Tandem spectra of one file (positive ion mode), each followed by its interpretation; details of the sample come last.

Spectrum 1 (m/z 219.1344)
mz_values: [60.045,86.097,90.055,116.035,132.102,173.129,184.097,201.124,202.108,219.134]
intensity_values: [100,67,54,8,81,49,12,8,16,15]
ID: Fragment formulas: 132.102 C6H14NO2+, 90.055 C3H8NO2+, 86.097 C5H12N+, 60.045 C2H6NO+. C9H18N2O4, seen as [M+H]+. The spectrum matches Serylleucine, CC(C)CC(NC(=O)C(N)CO)C(=O)O (MSI level 2). Isomers are not excluded. Retention time: 0.6 min.

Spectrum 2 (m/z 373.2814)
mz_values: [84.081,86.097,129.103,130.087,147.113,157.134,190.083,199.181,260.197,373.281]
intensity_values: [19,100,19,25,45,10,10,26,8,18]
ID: Formula C18H36N4O4, ion [M+H]+. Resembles isoleucylisoleucyllysine (CCC(C)C(N)C(=O)NC(C(=O)NC(CCCCN)C(=O)O)C(C)CC) but not peak for peak; possibly an isomer. Retention time: 0.4 min.

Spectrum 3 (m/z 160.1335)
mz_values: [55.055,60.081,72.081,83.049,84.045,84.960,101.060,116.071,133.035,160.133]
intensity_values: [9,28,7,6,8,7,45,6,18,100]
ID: Fragment formulas: 116.071 C5H10NO2+, 101.060 C5H9O2+, 84.045 C4H6NO+, 72.081 C4H10N+, 60.081 C3H10N+, 55.055 C4H7+. The ion is C8H18NO2+. (p = 1.00). Retention time: 0.3 min.

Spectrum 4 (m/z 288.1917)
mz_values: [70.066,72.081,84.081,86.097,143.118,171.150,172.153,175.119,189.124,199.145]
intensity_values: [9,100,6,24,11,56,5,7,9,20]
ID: Peaks explained: 171.150 C9H19N2O+, 86.097 C5H12N+, 72.081 C4H10N+. C13H26N3O4+; most likely C13H25N3O4 as [M+H]+. No structure assigned. (p = 0.96). Retention time: 0.5 min.
Ranked candidates for C13H25N3O4 [M+H]+: 0.27 Val-Val-Ala, CC(NC(=O)C(NC(=O)C(N)C(C)C)C(C)C)C(=O)O; 0.07 Val-Ala-Val, CC(NC(=O)C(N)C(C)C)C(=O)NC(C(=O)O)C(C)C; 0.66 not listed

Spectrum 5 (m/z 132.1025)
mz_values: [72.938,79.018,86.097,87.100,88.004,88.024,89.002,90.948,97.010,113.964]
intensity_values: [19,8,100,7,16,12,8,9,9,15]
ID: C6H14NO2+; most likely C6H13NO2 as [M+H]+. No structure assigned. (p = 0.96). Retention time: 0.1 min.
Ranked candidates for C6H13NO2 [M+H]+: 0.28 Leucine, CC(C)CC(N)C(=O)O; 0.11 Isoleucine, CCC(C)C(N)C(=O)O; 0.61 not listed

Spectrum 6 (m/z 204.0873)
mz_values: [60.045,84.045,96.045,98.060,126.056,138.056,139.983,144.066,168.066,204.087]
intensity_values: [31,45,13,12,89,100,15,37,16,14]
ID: Losses: H4O2 (two waters) to 168.066. Neutral formula C8H15NO6 ([M+H-H2O]+); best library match N-acetylglucosamine, SMILES CC(O)=NC1C(O)OC(CO)C(O)C1O. The isomer N-Acetyl-D-Mannosamine (CC(=O)NC(C=O)C(O)C(O)C(O)CO) fits about as well. Retention time: 0.1 min.

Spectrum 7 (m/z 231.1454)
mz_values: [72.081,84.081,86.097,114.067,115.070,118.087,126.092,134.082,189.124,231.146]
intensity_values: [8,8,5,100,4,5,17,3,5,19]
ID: Peaks explained: 126.092 C7H12NO+, 114.067 C4H8N3O+. C9H19N4O3+; most likely C9H18N4O3 as [M+H]+. No structure assigned. (p = 0.97). Retention time: 0.5 min.
Ranked candidates for C9H18N4O3 [M+H]+: 0.30 CC(C)C(NC(=O)CN(C)C(=N)N)C(=O)O; 0.07 CC(NC(=N)N)C(=O)NC(C(=O)O)C(C)C (in silico); 0.63 not listed

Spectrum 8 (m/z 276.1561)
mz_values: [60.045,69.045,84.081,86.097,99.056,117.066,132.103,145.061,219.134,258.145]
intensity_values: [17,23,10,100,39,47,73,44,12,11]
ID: Assigned ions: 132.103 C6H14NO2+, 86.097 C5H12N+. C11H22N3O5+; most likely C11H21N3O5 as [M+H]+. No structure assigned. (p = 0.99). Retention time: 0.6 min.
Ranked candidates for C11H21N3O5 [M+H]+: 0.41 Gly-Ser-Leu, CC(C)CC(NC(=O)C(CO)NC(=O)CN)C(=O)O; 0.06 Gly-Ser-Ile, CCC(C)C(NC(=O)C(CO)NC(=O)CN)C(=O)O; 0.53 not listed

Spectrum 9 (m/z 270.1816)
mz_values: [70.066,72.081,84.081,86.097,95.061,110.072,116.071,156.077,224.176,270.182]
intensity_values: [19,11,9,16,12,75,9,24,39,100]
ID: Peaks explained: 224.176 C12H22N3O+, 156.077 C6H10N3O2+, 110.072 C5H8N3+. Level 3: related to the [M+H]+ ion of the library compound, CCCCCCCCC(=O)NC(Cc1c[nH]cn1)C(=O)O, with -C2H2 (-26.0157 Da). Formula C13H23N3O3, [M+H]+. The scaffold is a hypothesis. Retention time: 0.6 min.

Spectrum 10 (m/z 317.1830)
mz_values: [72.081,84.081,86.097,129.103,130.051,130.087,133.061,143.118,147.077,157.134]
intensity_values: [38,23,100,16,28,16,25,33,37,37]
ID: Fragment formulas: 157.134 C8H17N2O+, 147.077 C5H11N2O3+, 143.118 C7H15N2O+, 130.051 C5H8NO3+, 86.097 C5H12N+, 72.081 C4H10N+. C13H25N4O5+; most likely C13H24N4O5 as [M+H]+. No structure assigned. (p = 0.98). Retention time: 0.4 min.

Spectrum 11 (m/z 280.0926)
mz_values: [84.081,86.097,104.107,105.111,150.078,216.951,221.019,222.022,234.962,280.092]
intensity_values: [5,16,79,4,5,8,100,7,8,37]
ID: Best structure, with high confidence: Glycero-3-phosphocholine, C[N+](C)(C)CCOP(=O)([O-])OCC(O)CO (C8H20NO6P, [M+Na]+). (p = 0.95). Retention time: 0.3 min.
Ranked candidates for C8H20NO6P [M+Na]+: 0.95 Glycero-3-phosphocholine, C[N+](C)(C)CCOP(=O)([O-])OCC(O)CO; 0.05 not listed

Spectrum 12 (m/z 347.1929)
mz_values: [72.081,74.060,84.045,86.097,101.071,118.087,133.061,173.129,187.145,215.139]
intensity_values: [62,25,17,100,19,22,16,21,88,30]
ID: Fragment formulas: 187.145 C9H19N2O2+, 86.097 C5H12N+, 72.081 C4H10N+. C14H27N4O6+; most likely C14H26N4O6 as [M+H]+. No structure assigned. (p = 0.99). Retention time: 0.5 min.

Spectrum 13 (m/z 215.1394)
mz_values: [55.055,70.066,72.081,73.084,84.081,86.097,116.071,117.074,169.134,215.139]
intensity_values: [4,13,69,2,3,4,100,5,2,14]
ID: Characteristic ions: 72.081 valine immonium. Neutral formula C10H18N2O3 ([M+H]+); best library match Valylproline, SMILES CC(C)C(N)C(=O)N1CCCC1C(=O)O. A positional isomer or stereoisomer could give the same spectrum. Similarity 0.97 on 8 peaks. Retention time: 0.6 min.

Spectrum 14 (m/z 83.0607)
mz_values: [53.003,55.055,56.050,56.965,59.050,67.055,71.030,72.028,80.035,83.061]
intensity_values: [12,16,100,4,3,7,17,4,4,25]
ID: C4H7N2+; most likely C4H6N2 as [M+H]+. No structure assigned. (p = 0.97). Retention time: 0.0 min.
Ranked candidates for C4H6N2 [M+H]+: 0.32 Fomepizole, Cc1cn[nH]c1; 0.06 4-methylimidazole, Cc1cnc[nH]1; 0.62 not listed

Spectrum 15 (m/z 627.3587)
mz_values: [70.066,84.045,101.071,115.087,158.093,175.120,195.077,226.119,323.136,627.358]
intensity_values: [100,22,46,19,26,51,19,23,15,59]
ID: C26H47N10O8+; most likely C26H46N10O8 as [M+H]+. No structure assigned. (p = 0.99). Retention time: 0.6 min.

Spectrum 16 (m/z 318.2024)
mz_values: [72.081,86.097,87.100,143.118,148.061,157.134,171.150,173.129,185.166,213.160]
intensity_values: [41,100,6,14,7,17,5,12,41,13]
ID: C14H28N3O5+; most likely C14H27N3O5 as [M+H]+. No structure assigned. (p = 0.99). Retention time: 0.5 min.

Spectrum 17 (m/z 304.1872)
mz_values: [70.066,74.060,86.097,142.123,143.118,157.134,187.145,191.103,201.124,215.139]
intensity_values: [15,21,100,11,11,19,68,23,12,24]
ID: C13H26N3O5+; most likely C13H25N3O5 as [M+H]+. No structure assigned. (p = 0.99). Retention time: 0.6 min.
Ranked candidates for C13H25N3O5 [M+H]+: 0.45 Ile-Thr-Ala, CCC(C)C(N)C(=O)NC(C(=O)NC(C)C(=O)O)C(C)O; 0.06 Leu-Thr-Ala, CC(C)CC(N)C(=O)NC(C(=O)NC(C)C(=O)O)C(C)O; 0.49 not listed

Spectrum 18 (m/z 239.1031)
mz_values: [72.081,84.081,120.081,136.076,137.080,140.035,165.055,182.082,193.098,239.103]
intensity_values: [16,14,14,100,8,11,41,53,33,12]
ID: Losses: CH2O2 (formic acid (or H2O + CO)) to 193.098. Marker ions: 136.076 tyrosine immonium. Tentative: Gly-Tyr (C11H14N2O4, [M+H]+), NCC(=O)NC(Cc1ccc(O)cc1)C(=O)O, or a close isomer. Retention time: 0.5 min.

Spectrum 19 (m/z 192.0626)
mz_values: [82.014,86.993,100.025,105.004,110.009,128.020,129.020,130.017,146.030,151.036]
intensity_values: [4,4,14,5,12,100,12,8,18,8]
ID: Not annotated. Retention time: 0.2 min.

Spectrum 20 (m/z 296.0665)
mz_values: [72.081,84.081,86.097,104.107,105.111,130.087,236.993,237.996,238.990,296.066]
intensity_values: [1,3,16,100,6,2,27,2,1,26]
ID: Best structure, with high confidence: Glycero-3-phosphocholine, C[N+](C)(C)CCOP(=O)([O-])OCC(O)CO (C8H20NO6P, [M+K]+). (p = 0.95). Retention time: 0.3 min.
Ranked candidates for C8H20NO6P [M+K]+: 0.95 Glycero-3-phosphocholine, C[N+](C)(C)CCOP(=O)([O-])OCC(O)CO; 0.05 not listed

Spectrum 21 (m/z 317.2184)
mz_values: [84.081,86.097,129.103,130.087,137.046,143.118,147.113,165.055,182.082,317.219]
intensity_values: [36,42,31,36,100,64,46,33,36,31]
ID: C14H29N4O4+; most likely C14H28N4O4 as [M+H]+. No structure assigned. (p = 1.00). Retention time: 0.4 min.
Ranked candidates for C14H28N4O4 [M+H]+: 0.06 glycylisoleucyllysine, CCC(C)C(NC(=O)CN)C(=O)NC(CCCCN)C(=O)O; 0.03 leucylglycyllysine, CC(C)CC(N)C(=O)NCC(=O)NC(CCCCN)C(=O)O; 0.03 isoleucylglycyllysine, CCC(C)C(N)C(=O)NCC(=O)NC(CCCCN)C(=O)O; 0.88 not listed

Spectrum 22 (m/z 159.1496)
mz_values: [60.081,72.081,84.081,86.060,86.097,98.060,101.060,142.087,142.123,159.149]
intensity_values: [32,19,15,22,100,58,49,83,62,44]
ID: Main product ions: 142.123 C8H16NO+, 86.097 C5H12N+, 86.060 C4H8NO+, 60.081 C3H10N+. C8H19N2O+; most likely C8H18N2O as [M+H]+. No structure assigned. (p = 0.81). Retention time: 0.4 min.
Ranked candidates for C8H18N2O [M+H]+: 0.22 C3:0 Cadaverine, CCC(=O)NCCCCCN; 0.78 not listed

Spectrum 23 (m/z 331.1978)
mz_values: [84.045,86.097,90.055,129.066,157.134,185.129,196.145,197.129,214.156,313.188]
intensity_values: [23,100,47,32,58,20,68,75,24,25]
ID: C14H27N4O5+; most likely C14H26N4O5 as [M+H]+. No structure assigned. (p = 0.99). Retention time: 0.5 min.
Ranked candidates for C14H26N4O5 [M+H]+: 0.12 Gln-Leu-Ala, CC(C)CC(NC(=O)C(N)CCC(N)=O)C(=O)NC(C)C(=O)O; 0.05 Gln-Ile-Ala, CCC(C)C(NC(=O)C(N)CCC(N)=O)C(=O)NC(C)C(=O)O; 0.83 not listed

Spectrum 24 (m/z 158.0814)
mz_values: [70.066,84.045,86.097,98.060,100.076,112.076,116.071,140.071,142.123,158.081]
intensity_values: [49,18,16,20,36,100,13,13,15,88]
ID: C7H12NO3+; most likely C7H11NO3 as [M+H]+. No structure assigned. (p = 0.88). Retention time: 0.6 min.
Ranked candidates for C7H11NO3 [M+H]+: 0.19 N-acetylproline, CC(=O)N1CCCC1C(=O)O; 0.81 not listed

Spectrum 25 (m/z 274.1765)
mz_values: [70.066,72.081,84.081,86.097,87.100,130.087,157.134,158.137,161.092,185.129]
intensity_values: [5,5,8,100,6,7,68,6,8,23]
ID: Peaks explained: 185.129 C9H17N2O2+, 157.134 C8H17N2O+, 86.097 C5H12N+. C12H24N3O4+; most likely C12H23N3O4 as [M+H]+. No structure assigned. Likely class: Polypeptides. (p = 0.99). Retention time: 0.6 min.
Ranked candidates for C12H23N3O4 [M+H]+: 0.15 Ile-Ala-Ala, CCC(C)C(N)C(=O)NC(C)C(=O)NC(C)C(=O)O; 0.11 Leu-Ala-Ala, CC(C)CC(N)C(=O)NC(C)C(=O)NC(C)C(=O)O; 0.74 not listed

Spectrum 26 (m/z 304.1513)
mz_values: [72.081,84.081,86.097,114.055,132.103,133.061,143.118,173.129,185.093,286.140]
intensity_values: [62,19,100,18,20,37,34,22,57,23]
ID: C12H22N3O6+; most likely C12H21N3O6 as [M+H]+. No structure assigned. (p = 0.92). Retention time: 0.4 min.
Ranked candidates for C12H21N3O6 [M+H]+: 0.48 Nicotianamine, NC(CCNC(CCN1CCC1C(=O)O)C(=O)O)C(=O)O; 0.52 not listed

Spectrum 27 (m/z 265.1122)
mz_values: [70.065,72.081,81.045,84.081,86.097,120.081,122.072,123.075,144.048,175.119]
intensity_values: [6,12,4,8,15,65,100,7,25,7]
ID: The ion is C12H17N4OS+. (p = 1.00). Retention time: 0.5 min.

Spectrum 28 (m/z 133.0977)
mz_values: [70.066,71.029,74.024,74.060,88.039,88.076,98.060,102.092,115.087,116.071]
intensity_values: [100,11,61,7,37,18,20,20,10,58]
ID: The ion is C5H13N2O2+. (p = 1.00). Retention time: 0.2 min.

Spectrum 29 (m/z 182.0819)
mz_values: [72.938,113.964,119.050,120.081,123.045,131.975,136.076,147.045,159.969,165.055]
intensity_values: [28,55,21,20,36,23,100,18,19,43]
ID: Assigned ions: 165.055 C9H9O3+, 136.076 C8H10NO+, 123.045 C7H7O2+. The ion is C9H12NO3+. May be an in-source fragment. (p = 1.00). Retention time: 0.5 min.

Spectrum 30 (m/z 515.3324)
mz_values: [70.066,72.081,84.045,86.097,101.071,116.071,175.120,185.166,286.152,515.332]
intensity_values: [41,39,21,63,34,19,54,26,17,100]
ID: C22H43N8O6+; most likely C22H42N8O6 as [M+H]+. No structure assigned. (p = 0.96). Retention time: 0.5 min.

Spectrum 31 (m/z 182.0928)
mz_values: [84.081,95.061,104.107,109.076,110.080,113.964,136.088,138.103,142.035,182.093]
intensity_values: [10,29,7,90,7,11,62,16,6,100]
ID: C8H12N3O2+; most likely C8H11N3O2 as [M+H]+. No structure assigned. (p = 0.95). Retention time: 0.2 min.
Ranked candidates for C8H11N3O2 [M+H]+: 0.34 CC1NC(C(=O)O)Cc2[nH]cnc21; 0.05 CC1(C(=O)O)Cc2nc[nH]c2CN1; 0.61 not listed

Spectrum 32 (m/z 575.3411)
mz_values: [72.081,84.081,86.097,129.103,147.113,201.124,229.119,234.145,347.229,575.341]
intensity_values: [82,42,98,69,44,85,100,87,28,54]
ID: C25H47N6O9+; most likely C25H46N6O9 as [M+H]+. No structure assigned. (p = 0.99). Retention time: 0.6 min.
Ranked candidates for C25H46N6O9 [M+H]+: 0.13 CCC(C)C(NC(=O)C(CCC(=O)O)NC(=O)C(N)C(C)C)C(=O)NC(CO)C(=O)NC(CCCCN)C(=O)O (in silico); 0.87 not listed

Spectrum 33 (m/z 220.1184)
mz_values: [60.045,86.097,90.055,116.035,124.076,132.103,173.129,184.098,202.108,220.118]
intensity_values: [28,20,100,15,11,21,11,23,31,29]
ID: [M+H]+ of C9H17NO5. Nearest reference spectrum pantothenic acid, O=C(NCCC(=O)O)C(O)C(C)(C)CO; the fit is partial, so an isomer is as likely. Retention time: 0.6 min.

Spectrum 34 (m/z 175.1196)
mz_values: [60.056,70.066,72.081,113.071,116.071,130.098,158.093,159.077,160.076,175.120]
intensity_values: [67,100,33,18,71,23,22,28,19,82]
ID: Level 3: C6H14N4O2 | [M+H]+ | Arginine or isomer | C(CCNC(=N)N)C(N)C(=O)O Possibly an in-source product of scan 30. Retention time: 0.5 min.

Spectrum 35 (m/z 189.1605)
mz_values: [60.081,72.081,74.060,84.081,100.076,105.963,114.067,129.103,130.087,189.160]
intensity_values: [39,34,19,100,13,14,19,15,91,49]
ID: The ion is C9H21N2O2+. (p = 1.00). Retention time: 0.3 min.

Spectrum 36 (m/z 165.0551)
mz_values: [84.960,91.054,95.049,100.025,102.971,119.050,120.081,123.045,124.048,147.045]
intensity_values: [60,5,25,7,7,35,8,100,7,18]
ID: Main product ions: 123.045 C7H7O2+, 119.050 C8H7O+, 95.049 C6H7O+. The ion is C9H9O3+. (p = 1.00). Retention time: 0.4 min.

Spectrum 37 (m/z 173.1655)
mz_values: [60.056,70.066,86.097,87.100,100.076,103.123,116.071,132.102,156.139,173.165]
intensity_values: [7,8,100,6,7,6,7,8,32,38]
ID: C9H21N2O+; most likely C9H20N2O as [M+H]+. No structure assigned. (p = 0.98). Retention time: 0.5 min.

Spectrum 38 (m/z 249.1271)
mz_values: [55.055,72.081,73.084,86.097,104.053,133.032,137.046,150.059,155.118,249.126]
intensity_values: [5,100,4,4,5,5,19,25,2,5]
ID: Fragment formulas: 150.059 C5H12NO2S+, 133.032 C5H9O2S+, 72.081 C4H10N+, 55.055 C4H7+. Level 2: C10H20N2O3S | [M+H]+ | CSCCC(NC(=O)C(N)C(C)C)C(=O)O Stereochemistry is not determined. Retention time: 0.6 min.

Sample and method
Organism or sample type: Mus musculus
Instrument: Q-Exactive
Genotype: Apoe knockout
Material: feces
Dataset: ApoEKO IHC mousegut
Repository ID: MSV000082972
